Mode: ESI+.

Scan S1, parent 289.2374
1. 85.1014:75 C6H13+
2. 103.0390:503 C4H7O3+
3. 117.0547:1000 C5H9O3+
4. 135.0652:347 C5H11O4+
ID: C16H33O4+; most likely C16H32O4 as [M+H]+. No structure assigned. Confidence 0.96. It comes off at 667 s.

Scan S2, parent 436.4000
1. 89.0598:391
2. 133.0858:277
3. 135.1169:59 C10H15+
4. 151.0971:83 C6H15O4+
5. 154.1229:179 C9H16NO+
6. 155.8138:55
7. 172.1527:59
8. 195.1227:1000 C8H19O5+
9. 313.3476:56 C21H45O+
10. 436.3999:101 C24H54NO5+ (precursor)
ID: C24H54NO5+; most likely C24H50O5 as [M+NH4]+. No structure assigned. Likely class: Organooxygen compounds. Confidence 0.93. It comes off at 683 s.
Possible structures for C24H50O5 [M+NH4]+ (probability): 2-[2-[2-(2-hexadecoxyethoxy)ethoxy]ethoxy]ethanol, CCCCCCCCCCCCCCCCOCCOCCOCCOCCO, p=0.51; none of these, p=0.49

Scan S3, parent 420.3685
1. 83.0857:74 C6H11+
2. 85.1013:85 C6H13+
3. 87.0442:896 C4H7O2+
4. 89.0598:91
5. 131.0704:1000 C6H11O3+
6. 133.0860:64
7. 149.0811:94 C6H13O4+
8. 303.2531:637 C17H35O4+
ID: C23H50NO5+; most likely C23H46O5 as [M+NH4]+. No structure assigned. Confidence 0.95. It comes off at 697 s.

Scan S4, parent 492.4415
1. 95.0853:49 C7H11+
2. 210.1855:1000 C13H24NO+
3. 228.1962:650 C13H26NO2+
4. 357.1472:132
5. 474.4299:84 C31H56NO2+ loss of H2O
ID: [M+H]+ of Cer 31:3;O2, C31H57NO3. Confidence 0.97. It comes off at 743 s.

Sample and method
Mass spectrometer: Q Exactive
Run details: run type: blank
Data set: Moorea2021 Diel PearlJam Recharge
